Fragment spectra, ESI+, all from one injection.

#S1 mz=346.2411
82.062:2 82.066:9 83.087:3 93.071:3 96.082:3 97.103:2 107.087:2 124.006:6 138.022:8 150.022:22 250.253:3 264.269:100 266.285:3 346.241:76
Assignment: Ion formula C18H36NO3S+; adduct and structure open. Elutes at 1342 s.

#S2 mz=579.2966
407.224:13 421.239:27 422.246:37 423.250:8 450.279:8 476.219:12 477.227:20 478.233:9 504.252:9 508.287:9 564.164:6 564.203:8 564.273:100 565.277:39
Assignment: Likely formula C35H38N4O4 ([M+H]+, ion C35H39N4O4+). Class: Tetrapyrroles and derivatives. Elutes at 1352 s.
Possible structures for C35H38N4O4 [M+H]+ (probability): CCC1=C(C)C2=NC1=CC1=C(C)C3=C(O)CC(=C4NC(=C(C)C5=NC(=C2)C(C(C)=O)=C5C)C(C)C4CCC(=O)OC)C3=N1, p=12% | CCC(O)=C1C2=NC(=C1C)C=C1NC(=C3CC(=O)C4=C(C)C(=CC5=NC(=C2)C(C)=C5CC)N=C34)C(CCC(=O)OC)C1C, p=6% | not listed, p=82%

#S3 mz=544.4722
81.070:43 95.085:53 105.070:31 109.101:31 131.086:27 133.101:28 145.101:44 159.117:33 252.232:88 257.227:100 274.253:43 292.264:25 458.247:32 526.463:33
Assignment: Ion formula C35H62NO3+; adduct and structure open. Elutes at 1371 s.

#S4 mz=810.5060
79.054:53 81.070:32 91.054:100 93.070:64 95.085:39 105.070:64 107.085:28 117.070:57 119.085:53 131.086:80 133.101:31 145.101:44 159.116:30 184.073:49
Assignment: Ion formula C47H73NO8P+; adduct and structure open. Class: Glycerophospholipids. Elutes at 1320 s.

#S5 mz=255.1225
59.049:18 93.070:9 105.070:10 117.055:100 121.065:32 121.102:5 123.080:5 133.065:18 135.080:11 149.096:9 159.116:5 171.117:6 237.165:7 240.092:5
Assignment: Ion formula C13H19O5+; adduct and structure open. Elutes at 1196 s.

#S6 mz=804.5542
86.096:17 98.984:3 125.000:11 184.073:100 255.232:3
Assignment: PC 38:7, C46H78NO8P, [M+H]+; phosphatidylcholine by its class-specific fragments. Elutes at 1403 s.

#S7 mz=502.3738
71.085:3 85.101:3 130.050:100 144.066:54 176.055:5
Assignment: Ion formula C27H52NO7+; adduct and structure open. Class: Carboxylic acids and derivatives. Elutes at 1301 s.

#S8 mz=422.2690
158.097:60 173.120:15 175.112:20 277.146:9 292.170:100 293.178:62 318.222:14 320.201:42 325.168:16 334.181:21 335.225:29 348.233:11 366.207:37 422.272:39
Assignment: Likely formula C27H35NO3 ([M+H]+, ion C27H36NO3+). Elutes at 1208 s.

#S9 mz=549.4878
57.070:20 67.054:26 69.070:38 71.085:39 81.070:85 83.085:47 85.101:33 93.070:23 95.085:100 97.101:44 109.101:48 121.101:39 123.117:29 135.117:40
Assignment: Ion formula C35H65O4+; adduct and structure open. Class: Glycerolipids. Elutes at 1493 s.

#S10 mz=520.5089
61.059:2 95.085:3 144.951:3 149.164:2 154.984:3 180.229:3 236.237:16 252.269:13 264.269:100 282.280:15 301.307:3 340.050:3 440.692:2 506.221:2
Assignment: [M+H-H2O]+ of Cer 18:1;O2/16:0, C34H67NO3 (rule-based lipid annotation). Elutes at 1359 s.

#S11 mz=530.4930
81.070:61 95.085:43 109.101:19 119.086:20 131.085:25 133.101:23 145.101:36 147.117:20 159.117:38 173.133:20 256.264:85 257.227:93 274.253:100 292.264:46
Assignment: Ion formula C35H64NO2+; adduct and structure open. Elutes at 1432 s.

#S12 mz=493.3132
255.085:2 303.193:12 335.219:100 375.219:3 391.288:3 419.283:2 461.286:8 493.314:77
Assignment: Likely formula C26H46O7 ([M+Na]+, ion C26H46NaO7+). Elutes at 1185 s.

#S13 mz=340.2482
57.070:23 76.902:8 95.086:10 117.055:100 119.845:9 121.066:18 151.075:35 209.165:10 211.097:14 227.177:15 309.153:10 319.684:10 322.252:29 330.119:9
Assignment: Likely formula C19H30O4 ([M+NH4]+, ion C19H34NO4+). Class: Benzene and substituted derivatives. Elutes at 1199 s.
Possible structures for C19H30O4 [M+NH4]+ (probability): COC(=O)COCCOc1ccc(C(C)(C)CC(C)(C)C)cc1 (in silico), p=7% | methyl 2-[2-[4-(2-methylheptan-2-yl)phenoxy]ethoxy]acetate, CCCCCC(C)(C)c1ccc(OCCOCC(=O)OC)cc1, p=3% | not listed, p=90%

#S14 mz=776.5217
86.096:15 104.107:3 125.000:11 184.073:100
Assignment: Level 3: PC 36:7 | C44H74NO8P | [M+H]+. Elutes at 1300 s.

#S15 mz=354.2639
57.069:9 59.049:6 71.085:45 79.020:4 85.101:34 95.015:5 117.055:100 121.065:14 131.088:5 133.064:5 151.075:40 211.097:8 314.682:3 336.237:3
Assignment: Ion formula C20H36NO4+; adduct and structure open. Elutes at 1232 s.

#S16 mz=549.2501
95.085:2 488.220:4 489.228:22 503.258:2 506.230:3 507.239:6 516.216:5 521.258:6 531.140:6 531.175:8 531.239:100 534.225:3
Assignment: Likely formula C33H32N4O4 ([M+H]+, ion C33H33N4O4+). Class: Tetrapyrroles and derivatives. Elutes at 1216 s.
Possible structures for C33H32N4O4 [M+H]+ (probability): C=Cc1c(C)c2cc3nc4c5c6[nH]c(cc7nc(cc1[nH]2)C(C)=C7CC)c(C)c6C(=O)OC5(O)C(=O)CCC4C3C, p=18% | not listed, p=82%

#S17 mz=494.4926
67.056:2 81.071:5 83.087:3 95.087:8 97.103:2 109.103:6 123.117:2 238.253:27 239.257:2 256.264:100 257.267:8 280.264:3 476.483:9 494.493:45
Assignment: Ion formula C32H64NO2+; adduct and structure open. Class: Sphingolipids. Elutes at 1324 s.

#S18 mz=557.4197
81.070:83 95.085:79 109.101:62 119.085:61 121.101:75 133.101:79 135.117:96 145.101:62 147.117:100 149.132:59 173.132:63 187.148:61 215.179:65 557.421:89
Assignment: Ion formula C35H57O5+; adduct and structure open. Elutes at 1295 s.

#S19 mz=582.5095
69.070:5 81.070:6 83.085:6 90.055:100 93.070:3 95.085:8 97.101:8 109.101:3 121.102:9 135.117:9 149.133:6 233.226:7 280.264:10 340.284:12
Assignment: Ion formula C35H68NO5+; adduct and structure open. Class: Carboxylic acids and derivatives. Elutes at 1340 s.

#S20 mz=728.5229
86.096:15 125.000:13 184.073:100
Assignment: Lipid: PC 32:3 (C40H74NO8P, [M+H]+). Elutes at 1366 s.

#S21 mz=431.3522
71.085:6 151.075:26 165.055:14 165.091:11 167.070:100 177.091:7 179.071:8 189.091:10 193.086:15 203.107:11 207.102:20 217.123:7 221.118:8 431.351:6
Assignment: Ion formula C28H47O3+; adduct and structure open. Class: Prenol lipids. Elutes at 1404 s.

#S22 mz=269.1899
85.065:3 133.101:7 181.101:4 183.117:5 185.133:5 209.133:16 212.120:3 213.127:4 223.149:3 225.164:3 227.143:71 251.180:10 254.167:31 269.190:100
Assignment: Ion formula C19H25O+; adduct and structure open. Elutes at 1188 s.

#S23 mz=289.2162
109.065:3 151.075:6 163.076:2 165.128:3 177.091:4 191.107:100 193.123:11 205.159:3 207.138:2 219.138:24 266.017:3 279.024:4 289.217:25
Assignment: Ion formula C19H29O2+; adduct and structure open. Elutes at 1286 s.

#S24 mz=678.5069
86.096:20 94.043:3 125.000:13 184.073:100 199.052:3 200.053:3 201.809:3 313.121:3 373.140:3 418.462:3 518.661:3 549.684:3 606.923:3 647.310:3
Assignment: Fragments are those of a phosphatidylcholine. Mass fits PC 28:0, C36H72NO8P, as [M+H]+. Elutes at 1465 s.

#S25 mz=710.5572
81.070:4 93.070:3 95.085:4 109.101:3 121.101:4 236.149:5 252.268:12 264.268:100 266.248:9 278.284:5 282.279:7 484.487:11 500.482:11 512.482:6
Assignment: Fragments are those of a hexosylceramide. Mass fits HexCer 18:1;O2/17:2, C41H75NO8, as [M+H]+. Elutes at 1365 s.

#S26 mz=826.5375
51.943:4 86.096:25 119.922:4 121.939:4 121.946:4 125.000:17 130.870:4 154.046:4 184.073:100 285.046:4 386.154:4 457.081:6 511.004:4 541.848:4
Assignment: Fragments are those of a phosphatidylcholine. Mass fits PC 40:10, C48H76NO8P, as [M+H]+. Elutes at 1304 s.

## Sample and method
Source given for the study: environmental samples
Instrument: Q Exactive
Preparation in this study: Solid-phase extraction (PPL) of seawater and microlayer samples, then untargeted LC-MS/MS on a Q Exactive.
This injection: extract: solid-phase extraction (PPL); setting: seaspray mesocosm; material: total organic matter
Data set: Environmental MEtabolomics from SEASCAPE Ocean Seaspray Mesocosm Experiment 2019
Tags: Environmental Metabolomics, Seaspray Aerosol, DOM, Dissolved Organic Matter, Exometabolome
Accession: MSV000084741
